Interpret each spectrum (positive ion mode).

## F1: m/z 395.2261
<10% | 72.0810 [C4H10N+] / 132.1009 / 136.0390 [C7H6NO2+] / 249.1228 / 267.1669
10-40% | 70.0654 [C4H8N+] / 84.0807 [C5H10N+] / 86.0964 [C5H12N+] / 120.0809 [C8H10N+] / 151.0479 [C5H8N2NaO2+] / 152.0322 [C5H7NNaO3+] / 169.0585 [C5H10N2NaO3+] / 310.1830 / 311.1576 [C13H24N2NaO5+ (loss of C4H8N2)] / 350.1493 / 350.2033 / 378.2007 [C17H29N3NaO5+ (loss of NH3)]
>40% | 395.2260 [C17H32N4NaO5+ precursor]
Ion C17H32N4NaO5+, likely [M+Na]+ of C17H32N4O5; structure open. (p = 0.96). Elutes at 55 s.

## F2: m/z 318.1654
<10% | 72.0809 [C4H10N+] / 84.0445 [C4H6NO+] / 130.0653 [C9H8N+ (loss of C4H16N2O6)]
10-40% | 70.0654 [C4H8N+] / 84.0808 [C5H10N+] / 98.0600 [C5H8NO+] / 141.0657 [C6H9N2O2+ (loss of C7H15NO4)] / 143.1178 [C7H15N2O+ (loss of C6H9NO5)] / 144.0476 / 157.0760 [C10H9N2+ (loss of C3H15NO6)] / 173.1280 [C8H17N2O2+ (loss of C5H7NO4)] / 175.0867 [C10H11N2O+ (loss of C3H13NO5)] / 187.0710 [C7H11N2O4+ (loss of C6H13NO2)] / 254.1501 [C12H20N3O3+ (loss of CH2O2 + H2O)] / 300.1352
>40% | 86.0964 [C5H12N+] / 132.1021 [C6H14NO2+ (loss of C7H10N2O4)] / 159.0765 [C6H11N2O3+ (loss of C7H13NO3)]
Ion C13H24N3O6+, likely [M+H]+ of C13H23N3O6; structure open. Likely class: Carboxylic acids and derivatives. (p = 0.91). Elutes at 56 s.
Chance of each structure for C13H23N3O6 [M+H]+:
- Glu-Gly-Leu, CC(C)CC(NC(=O)CNC(=O)C(N)CCC(=O)O)C(=O)O 0.16
- Glu-Gly-Ile, CCC(C)C(NC(=O)CNC(=O)C(N)CCC(=O)O)C(=O)O 0.08
- not listed 0.76

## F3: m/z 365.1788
<10% | 70.0654 / 110.0710 [C5H8N3+] / 223.1552 [C11H19N4O+ (loss of C4H7NaO4)] / 251.1503 / 253.0989 / 329.1586 / 347.1680 [C15H24N4NaO4+ (loss of H2O)]
10-40% | 234.0847 [C9H13N3NaO3+ (loss of C6H13NO2)]
>40% | 155.0426 [C4H8N2NaO3+] / 252.0951 [C9H15N3NaO4+ (loss of C6H11NO)] / 365.1794 [C15H26N4NaO5+ precursor]
Ion C15H26N4NaO5+, likely [M+Na]+ of C15H26N4O5; structure open. (p = 0.98). Elutes at 58 s.

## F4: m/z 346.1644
<10% | 55.0548 [C4H7+] / 70.0655 [C4H8N+] / 72.0811 [C4H10N+] / 101.0597 [C5H9O2+] / 138.0549 [C7H8NO2+] / 185.0834 [C12H11NO+•] / 186.0912 [C12H12NO+ (loss of C7H12O4)] / 231.0759 / 257.1031 / 259.1181 / 284.1303 / 286.1425 / 302.1250
10-40% | 132.0443 [C8H6NO+] / 246.1124 [C14H16NO3+ (loss of C5H8O2)] / 285.0987 [C16H15NO4+•] / 285.1361 [C17H19NO3+•]
>40% | 346.1663 [C19H24NO5+ precursor]
Level 4: C19H24NO5+. Elutes at 58 s.

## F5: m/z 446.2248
<10% | 70.0288 [C3H4NO+] / 143.0449 [C5H7N2O3+] / 201.1231 [C9H17N2O3+] / 211.1435 [C11H19N2O2+] / 261.0542 / 326.2060 / 329.1453 [C13H21N4O6+ (loss of C5H11NO2)]
10-40% | 70.0654 [C4H8N+] / 86.0963 [C5H12N+] / 88.0395 [C3H6NO2+] / 185.0554 [C7H9N2O4+] / 202.0818 [C7H12N3O4+] / 212.0665 [C8H10N3O4+] / 213.0506 [C8H9N2O5+] / 213.1235 [C10H17N2O3+] / 217.1543 [C10H21N2O3+]
>40% | 72.0811 [C4H10N+] / 230.0772 [C8H12N3O5+]
Ion C18H32N5O8+, likely [M+H]+ of C18H31N5O8; structure open. Likely class: Polypeptides. (p = 0.98). Elutes at 59 s.
Chance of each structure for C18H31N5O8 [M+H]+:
- CC(C)C(NC(=O)C(NC(=O)C(CC(N)=O)NC(=O)C(N)CC(=O)O)C(C)C)C(=O)O (in silico) 0.18
- not listed 0.82

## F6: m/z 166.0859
<10% | 102.9700 / 103.0541 / 107.0490 [C7H7O+ (loss of C2H5NO)] / 119.0858 / 120.9808 / 121.0650 / 121.0841 / 123.0439 [C7H7O2+ (loss of C2H5N)] / 137.0601 [C8H9O2+ (loss of CH3N)] / 137.0963 / 143.9969 / 148.0391 / 166.0862 [C9H12NO2+ precursor]
10-40% | 140.0342 / 142.9670
>40% | 84.9597 / 120.0807 [C8H10N+ (loss of CH2O2)]
Ion C9H12NO2+, likely [M+H]+ of C9H11NO2; structure open. (p = 0.95). Elutes at 59 s.
Chance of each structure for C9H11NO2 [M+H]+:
- Phenylalanine, NC(Cc1ccccc1)C(=O)O 0.48
- not listed 0.52

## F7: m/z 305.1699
<10% | 58.0656 / 82.0653 [C5H8N+] / 84.0808 [C5H10N+] / 86.0964 / 116.0705 / 128.0705 [C6H10NO2+ (loss of C7H15NO4)] / 130.0862 / 156.0656 [C7H10NO3+ (loss of C6H15NO3)] / 158.1175 / 213.1599 [C11H21N2O2+ (loss of C2H4O4)] / 215.1390 [C10H19N2O3+ (loss of C3H6O3)] / 241.1545 [C12H21N2O3+ (loss of CH2O2 + H2O)] / 287.1597 [C13H23N2O5+ (loss of H2O)]
10-40% | 132.1018 / 259.1649 [C12H23N2O4+ (loss of CH2O2)] / 305.1703 [C13H25N2O6+ precursor]
>40% | 100.0756 [C5H10NO+] / 146.0811 [C6H12NO3+ (loss of C7H13NO3)]
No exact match. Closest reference: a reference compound, CC(NC(C(=O)O)C(C)O)C(=O)O ([M+H]+ 192.0866), shifted by +113.0841 (+C6H11NO). (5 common, 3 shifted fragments) That gives C13H24N2O6 ([M+H]+). The scaffold is a hypothesis. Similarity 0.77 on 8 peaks. Elutes at 59 s.

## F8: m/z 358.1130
10-40% | 60.0448 [C2H6NO+] / 132.1018 [C6H14NO2+] / 134.0599 [C8H8NO+] / 150.0551 [C8H8NO2+] / 178.0498 [C9H8NO3+ (loss of C6H12O6)] / 180.1128 / 181.0972 / 182.0448 [C8H8NO4+ (loss of C7H12O5)] / 196.0604 [C9H10NO4+ (loss of C6H10O5)] / 208.1080 / 209.0924 / 238.0708 [C11H12NO5+ (loss of C4H8O4)] / 339.2027
>40% | 70.0654 [C4H8N+] / 86.0965 [C5H12N+] / 151.0390 [C8H7O3+] / 179.0339 [C9H7O4+ (loss of C6H13NO5)] / 245.1130
Ion formula C15H20NO9+; adduct and structure open. Likely class: Carboxylic acids and derivatives. (p = 0.98). Elutes at 60 s.

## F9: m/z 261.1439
<10% | 84.0808 / 86.0600 [C4H8NO+ (loss of C7H13NO4)] / 87.0998 / 116.1068 / 142.0503 [C6H8NO3+ (loss of C5H13NO2)] / 167.0819 / 202.1434 / 213.0868
10-40% | 84.0445 [C4H6NO+ (loss of C7H15NO4)] / 130.0499 [C5H8NO3+ (loss of C6H13NO2)] / 198.1125 [C10H16NO3+ (loss of CH5NO2)] / 244.1175 [C11H18NO5+ (loss of NH3)] / 261.1457 [C11H21N2O5+ precursor]
>40% | 86.0965 [C5H12N+ (loss of C6H9NO5)] / 132.1019 [C6H14NO2+ (loss of C5H7NO3)]
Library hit: gamma-Glutamylleucine; C11H20N2O5; [M+H]+; CC(C)CC(NC(=O)CCC(N)C(=O)O)C(=O)O. Stereochemistry is not determined. Belongs to Organic acids and derivatives / Carboxylic acids and derivatives. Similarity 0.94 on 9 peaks. Elutes at 61 s.

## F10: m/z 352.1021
<10% | 64.0000 / 72.0810 [C4H10N+] / 86.0962 [C5H12N+] / 91.1167 / 109.9750 / 116.0708 [C5H10NO2+] / 120.0804 [C8H10N+] / 122.0716 / 127.0390 [C6H7O3+] / 154.0017 / 163.0588 / 166.0879 / 190.0494 [C10H8NO3+ (loss of C6H10O5)] / 212.1988
10-40% | 70.0652 [C4H8N+]
>40% | 162.0548 [C9H8NO2+ (loss of C7H10O6)]
Ion formula C16H18NO8+; adduct and structure open. (p = 0.99). Elutes at 62 s.

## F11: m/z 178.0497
<10% | 58.0657 / 66.9730 / 77.9352 / 79.0542 [C6H7+ (loss of C3HNO3)] / 88.0216 / 91.0540 [C7H7+ (loss of C2HNO3)] / 120.0806 / 132.0445 [C8H6NO+ (loss of CH2O2)] / 133.1006 / 136.0386 [C7H6NO2+ (loss of C2H2O)] / 145.0284 / 146.0314 / 160.0622
10-40% | 119.0492 [C8H7O+ (loss of CHNO2)] / 132.0806 / 150.0545 [C8H8NO2+ (loss of CO)]
>40% | 160.0394 [C9H6NO2+ (loss of H2O)] / 178.0497 [C9H8NO3+ precursor]
Ion formula C9H8NO3+; adduct and structure open. (p = 0.99). Elutes at 63 s.

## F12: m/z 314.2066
<10% | 71.0494 / 71.0858 [C5H11+] / 83.0605 [C4H7N2+] / 93.0446 [C5H5N2+] / 112.0869 [C5H10N3+] / 141.1272 / 149.0054 / 209.0266 / 240.1833 / 253.1901 / 269.1846 / 269.2050 / 270.2172 [C14H28N3O2+ (loss of CO2)]
10-40% | 95.0603 [C5H7N2+] / 156.0768 [C6H10N3O2+ (loss of C9H18O2)] / 268.2014 [C14H26N3O2+ (loss of CH2O2)]
>40% | 110.0712 [C5H8N3+] / 314.2067 [C15H28N3O4+ precursor]
Level 3: related to the [M+H]+ ion of a known compound, CCCCCC(CC)NC(Cc1cnc[nH]1)C(=O)O, with +CH2O2 (+46.0055 Da). (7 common, 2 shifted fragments) Likely C15H27N3O4, observed as [M+H]+. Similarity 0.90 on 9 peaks. Elutes at 64 s.

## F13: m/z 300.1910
<10% | 132.1018 [C6H14NO2+ (loss of C8H12N2O2)] / 183.1489 [C10H19N2O+ (loss of C4H7NO3)] / 187.1074 [C8H15N2O3+ (loss of C6H11NO)] / 230.1575 / 253.1541 / 283.1644
10-40% | 86.0965 [C5H12N+] / 169.0971 [C8H13N2O2+ (loss of C6H13NO2)] / 300.1915 [C14H26N3O4+ precursor]
>40% | 70.0654 [C4H8N+] / 141.1021 [C7H13N2O+ (loss of C7H13NO3)] / 229.1546 [C11H21N2O3+ (loss of C3H5NO)]
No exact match. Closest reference: diprotin A, CCC(C)C(N)C(=O)N1CCCC1C(=O)NC(C(=O)O)C(C)CC ([M+H]+ 342.2387), shifted by -42.0470 (-C3H6). (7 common, 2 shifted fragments) Likely C14H25N3O4, observed as [M+H]+. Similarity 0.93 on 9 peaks. Elutes at 65 s.

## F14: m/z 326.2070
<10% | 84.0806 / 85.0284 [C4H5O2+] / 98.0602 [C5H8NO+] / 110.0709 / 113.0707 [C5H9N2O+] / 126.0550 [C6H8NO2+] / 137.0598 [C8H9O2+ (loss of C8H19N3O2)] / 181.0494 / 214.0689 / 214.1276 / 267.0490 / 307.1750
10-40% | 86.0964 [C5H12N+] / 116.0704 [C5H10NO2+] / 183.1491 [C10H19N2O+ (loss of C6H9NO3)] / 211.1440 [C11H19N2O2+ (loss of C5H9NO2)]
>40% | 70.0654 [C4H8N+] / 213.1232 [C10H17N2O3+ (loss of C6H11NO)]
Ion C16H28N3O4+, likely [M+H]+ of C16H27N3O4; structure open. Likely class: Polypeptides. (p = 0.99). Elutes at 66 s.
Chance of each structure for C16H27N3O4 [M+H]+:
- Ile-Pro-Pro, CCC(C)C(N)C(=O)N1CCCC1C(=O)N1CCCC1C(=O)O 0.56
- Leu-Pro-Pro, CC(C)CC(N)C(=O)N1CCCC1C(=O)N1CCCC1C(=O)O 0.13
- not listed 0.31

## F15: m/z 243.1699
<10% | 69.0697 [C5H9+ (loss of C7H14N2O3)] / 70.0653 [C4H8N+ (loss of C8H15NO3)] / 84.0806 [C5H10N+ (loss of C7H13NO3)] / 86.0964 [C5H12N+ (loss of C7H11NO3)] / 126.0216 / 151.1228 [C9H15N2+ (loss of C3H8O3)] / 155.0696 [C8H11O3+ (loss of C4H12N2)] / 179.1536 [C11H19N2+ (loss of CH2O2 + H2O)] / 181.1340 [C10H17N2O+ (loss of C2H6O2)] / 195.1497 [C11H19N2O+ (loss of CH4O2)] / 197.1273 / 198.1110 / 208.1519 / 225.1250
10-40% | 165.1385 [C10H17N2+ (loss of C2H6O3)] / 207.1492 [C12H19N2O+ (loss of 2 H2O)] / 225.1596 [C12H21N2O2+ (loss of H2O)]
>40% | 243.1702 [C12H23N2O3+ precursor]
Ion formula C12H23N2O3+; adduct and structure open. (p = 0.99). Elutes at 66 s.

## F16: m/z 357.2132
<10% | 129.1020 [C6H13N2O+] / 151.0387 [C8H7O3+] / 178.0498 [C9H8NO3+ (loss of C7H21N3O2)] / 210.0949 / 226.1183 [C10H16N3O3+ (loss of C6H13NO2)] / 245.1128 [C10H17N2O5+ (loss of C6H12N2)]
10-40% | 83.0604 [C4H7N2+] / 84.0444 [C4H6NO+] / 179.0337 [C9H7O4+ (loss of C7H22N4O)] / 180.1129 [C9H14N3O+ (loss of C7H15NO4)] / 208.1080 [C10H14N3O2+ (loss of C6H15NO3)] / 229.1538 [C11H21N2O3+ (loss of C5H8N2O2)]
>40% | 70.0654 [C4H8N+] / 86.0964 [C5H12N+] / 132.1019 [C6H14NO2+] / 181.0971 [C9H13N2O2+ (loss of C7H16N2O3)] / 209.0921 [C10H13N2O3+ (loss of C6H16N2O2)] / 339.2031 [C16H27N4O4+ (loss of H2O)]
Ion C16H29N4O5+, likely [M+H]+ of C16H28N4O5; structure open. (p = 1.00). Elutes at 67 s.

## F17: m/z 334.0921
<10% | 67.0391 / 72.0807 / 81.0334 / 84.0809 / 99.0438 [C5H7O2+] / 109.0285 / 130.0863 / 136.0624 / 157.0976 / 175.8378 / 221.0924
10-40% | 69.0338 [C4H5O+] / 70.0653 [C4H8N+] / 86.0964 / 190.0501 [C10H8NO3+ (loss of C6H8O4)]
>40% | 162.0550 [C9H8NO2+ (loss of C7H8O5)]
Ion formula C16H16NO7+; adduct and structure open. This ion alone may not settle the call. (p = 0.93). Elutes at 67 s.

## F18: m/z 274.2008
<10% | 70.0653 [C4H8N+] / 72.0811 / 81.0700 / 93.0699 / 95.0853 / 107.0854 / 121.0285 / 194.1900 [C13H24N+ (loss of CH4O4)] / 212.2006 [C13H26NO+ (loss of CH2O3)] / 214.1799 [C12H24NO2+ (loss of C2H4O2)] / 220.1703 [C14H22NO+ (loss of 3 H2O)] / 238.1799 [C14H24NO2+ (loss of 2 H2O)] / 257.1951
10-40% | 196.1695 [C12H22NO+ (loss of C2H6O3)] / 256.1905 [C14H26NO3+ (loss of H2O)]
>40% | 274.2009 [C14H28NO4+ precursor]
Ion C14H28NO4+, likely [M+H]+ of C14H27NO4; structure open. (p = 0.93). Elutes at 68 s.

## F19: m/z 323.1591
<10% | 60.0560 / 70.0655 / 145.0840 / 156.0808 [C11H10N+ (loss of C5H13NO5)] / 174.0763 [C7H12NO4+ (loss of C9H11NO)] / 186.0910 / 209.0897 / 258.1119 / 323.1606 [C16H23N2O5+ precursor]
10-40% | 185.1072 [C12H13N2+ (loss of C4H10O5)] / 276.1227 [C15H18NO4+ (loss of CH5NO)] / 288.1224 [C16H18NO4+ (loss of H2O + NH3)] / 305.1487 [C16H21N2O4+ (loss of H2O)]
>40% | 144.0806 [C10H10N+ (loss of C6H13NO5)]
Ion C16H23N2O5+, likely [M+H]+ of C16H22N2O5; structure open. (p = 0.98). Elutes at 68 s.
Chance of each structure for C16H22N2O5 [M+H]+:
- OCC1OC(O)C(NCCc2c[nH]c3ccccc23)C(O)C1O (in silico) 0.07
- NCCc1cn(C2OC(CO)C(O)C(O)C2O)c2ccccc12 0.06
- OCC1OC(NCCc2c[nH]c3ccccc23)C(O)C(O)C1O (in silico) 0.03
- not listed 0.84

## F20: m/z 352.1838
<10% | 86.0968 / 98.0213 / 109.0285 [C6H5O2+] / 122.0708 [C6H8N3+] / 127.0394 [C6H7O3+] / 154.0842 / 163.0580 / 192.0657 / 235.1075 [C12H15N2O3+ (loss of C3H12NNaO2)] / 239.1003 [C9H16N2NaO4+ (loss of C6H11NO)]
10-40% | 70.0655 [C4H8N+] / 120.0807 [C8H10N+] / 190.0494 [C10H8NO3+ (loss of C5H19N2NaO2)] / 208.0598
>40% | 162.0549 [C9H8NO2+ (loss of C6H19N2NaO3)] / 195.0739 [C7H12N2NaO3+ (loss of C8H15NO2)] / 308.1571 [C13H23N3NaO4+ (loss of C2H4O)] / 352.1855 [C15H27N3NaO5+ precursor]
Ion C15H27N3NaO5+, likely [M+Na]+ of C15H27N3O5; structure open. (p = 0.96). Elutes at 69 s.

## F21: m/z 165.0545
<10% | 91.0540 [C7H7+ (loss of C2H2O3)] / 95.0491 [C6H7O+ (loss of C3H2O2)] / 105.0696 / 109.0646 [C7H9O+ (loss of C2O2)] / 119.0489 [C8H7O+ (loss of CH2O2)] / 119.0855 / 120.0809 / 142.9672 / 147.0799
10-40% | 123.0440 [C7H7O2+ (loss of C2H2O)] / 136.0757 / 137.0960
>40% | 137.0597 [C8H9O2+ (loss of CO)] / 165.0545 [C9H9O3+ precursor]
Ion formula C9H9O3+; adduct and structure open. (p = 0.99). Elutes at 70 s.

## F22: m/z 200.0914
<10% | 55.0547 [C4H7+ (loss of C5H7NO4)] / 72.0446 [C3H6NO+ (loss of C6H8O3)] / 100.0757 [C5H10NO+ (loss of C4H4O3)] / 101.0596 [C5H9O2+ (loss of C4H5NO2)] / 113.9639 / 128.0170 / 128.9503 / 131.9740 / 155.0890 / 155.9742
10-40% | 72.0811 [C4H10N+ (loss of C5H4O4)] / 74.0967 / 86.0964 [C5H12N+ (loss of C4H2O4)] / 126.0912 [C7H12NO+ (loss of C2H2O3)] / 154.1224 / 200.0916 [C9H14NO4+ precursor]
>40% | 100.0392 [C4H6NO2+ (loss of C5H8O2)] / 154.0861 [C8H12NO2+ (loss of CH2O2)]
Ion formula C9H14NO4+; adduct and structure open. Likely class: Carboxylic acids and derivatives. (p = 1.00). Elutes at 71 s.
Chance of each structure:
- 2-(3-carboxypropanoylamino)-3-methylbutanoic acid, CC(C)C(NC(=O)CCC(=O)O)C(=O)O as [M+H-H2O]+ 0.41
- 2-(2,5-dihydroxypyrrol-1-yl)-3-methylbutanoic acid, CC(C)C(C(=O)O)n1c(O)ccc1O as [M+H]+ 0.03
- not listed 0.56

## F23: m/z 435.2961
<10% | 70.0652 / 84.0808 / 100.0755 / 113.0709 / 151.0752 [C9H11O2+] / 171.1491 [C9H19N2O+] / 192.0738 / 254.1860 / 256.2023 [C13H26N3O2+ (loss of C10H13NO2)] / 319.2026 / 418.2717
10-40% | 112.1119 [C7H14N+] / 129.1383 [C7H17N2+] / 197.1280 [C10H17N2O2+] / 248.1281 [C14H18NO3+ (loss of C9H21N3O)] / 271.2111
>40% | 191.0701 [C11H11O3+] / 435.2954 [C23H39N4O4+ precursor]
C23H39N4O4+ fits the precursor and fragments; [M+H]+ of C23H38N4O4. Structure not assigned. Elutes at 72 s.

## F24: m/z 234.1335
<10% | 55.0547 [C4H7+ (loss of C6H13NO5)] / 72.0445 [C3H6NO+ (loss of C7H14O4)] / 72.0810 / 83.0855 [C6H11+ (loss of C4H9NO5)] / 86.0963 [C5H12N+ (loss of C5H8O5)] / 98.0238 [C4H4NO2+ (loss of C6H16O3)] / 127.0753 [C7H11O2+ (loss of C3H9NO3)] / 156.1017 [C8H14NO2+ (loss of C2H6O3)]
10-40% | 74.0603 [C3H8NO+ (loss of C7H12O4)] / 81.0700 [C6H9+ (loss of C4H11NO5)] / 99.0805 [C6H11O+ (loss of C4H9NO4)] / 109.0648 [C7H9O+ (loss of C3H11NO4)] / 116.0343 [C4H6NO3+ (loss of C6H14O2)] / 138.0912 [C8H12NO+ (loss of C2H8O4)] / 198.1123 [C10H16NO3+ (loss of 2 H2O)] / 216.1229 [C10H18NO4+ (loss of H2O)] / 234.1342 [C10H20NO5+ precursor]
>40% | 90.0549 [C3H8NO2+ (loss of C7H12O3)]
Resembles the [M+H]+ spectrum of pantothenic acid (CC(C)(CO)C(O)C(=O)NCCC(=O)O, m/z 220.1179); the precursor differs by +CH2. (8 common, 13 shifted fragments) Likely C10H19NO5, observed as [M+H]+. The formula is firmer than the structure. Elutes at 72 s.

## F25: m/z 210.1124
<10% | 69.0700 [C5H9+ (loss of C6H7NO3)] / 70.0653 [C4H8N+ (loss of C7H8O3)] / 73.0649 / 86.0963 / 141.1017 / 163.0753 [C10H11O2+ (loss of CH5NO)] / 164.1059
10-40% | 149.0594 [C9H9O2+ (loss of C2H7NO)]
>40% | 96.0443 [C5H6NO+ (loss of C6H10O2)] / 210.1122 [C11H16NO3+ precursor]
Ion formula probably C11H16NO3+. (p = 0.58). Elutes at 74 s.
Chance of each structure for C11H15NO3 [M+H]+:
- 6-(4-oxo-1-pyridinyl)hexanoic acid, O=C(O)CCCCCn1ccc(=O)cc1 0.11
- 6-pyridin-3-yloxyhexanoic acid, O=C(O)CCCCCOc1cccnc1 0.05
- not listed 0.84

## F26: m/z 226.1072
<10% | 70.0652 / 84.0809 [C5H10N+ (loss of C6H6O4)] / 110.0603 / 135.0996 / 162.1113 / 165.0539 / 181.0494 [C9H9O4+ (loss of C2H7N)] / 183.0646 / 197.1291 / 208.0959 [C11H14NO3+ (loss of H2O)]
10-40% | 86.0963 [C5H12N+ (loss of C6H4O4)] / 134.0960 [C9H12N+ (loss of C2H4O4)] / 161.1076
>40% | 180.1019 [C10H14NO2+ (loss of CH2O2)] / 226.1075 [C11H16NO4+ precursor]
Ion C11H16NO4+, likely [M+H]+ of C11H15NO4; structure open. Likely class: Carboxylic acids and derivatives. (p = 0.95). Elutes at 75 s.

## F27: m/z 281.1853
<10% | 69.0701 [C5H9+] / 113.1074 / 120.0808 [C8H10N+ (loss of C7H15NO3)] / 179.0701 [C10H11O3+ (loss of C5H14N2)]
10-40% | 103.1229 [C5H15N2+ (loss of C10H10O3)] / 137.0596 [C8H9O2+ (loss of C7H16N2O)] / 264.1592 [C15H22NO3+ (loss of NH3)]
>40% | 86.0965 [C5H12N+ (loss of C10H13NO3)] / 281.1855 [C15H25N2O3+ precursor]
Ion C15H25N2O3+, likely [M+H]+ of C15H24N2O3; structure open. Likely class: Phenols. (p = 0.97). Elutes at 75 s.
Chance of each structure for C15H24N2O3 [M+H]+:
- COc1cc(CCC(=O)NCCCCCN)ccc1O (in silico) 0.21
- not listed 0.79

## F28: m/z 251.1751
<10% | 69.0700 [C5H9+ (loss of C9H14N2O2)] / 103.1230 [C5H15N2+ (loss of C9H8O2)] / 138.0526 / 154.0843
10-40% | 121.0647 [C8H9O+ (loss of C6H14N2O)] / 149.0596 [C9H9O2+ (loss of C5H14N2)] / 234.1491 [C14H20NO2+ (loss of NH3)]
>40% | 86.0965 [C5H12N+ (loss of C9H11NO2)] / 251.1750 [C14H23N2O2+ precursor]
Ion C14H23N2O2+, likely [M+H]+ of C14H22N2O2; structure open. (p = 0.96). Elutes at 76 s.
Chance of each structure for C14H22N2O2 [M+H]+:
- NCCCCCNC(=O)CCc1ccccc1O (in silico) 0.14
- NCCCCCNC(=O)CCc1ccc(O)cc1 (in silico) 0.07
- not listed 0.79

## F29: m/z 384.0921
<10% | 83.0605 / 85.0285 [C4H5O2+] / 113.0232 [C5H5O3+] / 113.0594 [C6H9O2+] / 141.0180 [C6H5O4+] / 141.1022 / 163.0587 / 185.0418 / 211.1067 / 221.0406 / 253.1658 / 254.1496 / 271.1773 / 285.1063
10-40% | 70.0654 [C4H8N+] / 190.0497 [C10H8NO3+ (loss of C6H10O7)] / 208.0601 [C10H10NO4+ (loss of C6H8O6)]
>40% | 162.0549 [C9H8NO2+]
Ion C16H18NO10+, likely [M+H]+ of C16H17NO10; structure open. Likely class: Organooxygen compounds. (p = 0.96). Elutes at 76 s.

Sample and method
Species: Homo sapiens
Mass spectrometer: Q Exactive
Preparation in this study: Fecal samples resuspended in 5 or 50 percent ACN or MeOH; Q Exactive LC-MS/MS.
Material: feces
Extract: 5% acetonitrile
Title: Fecal characterization test dataset
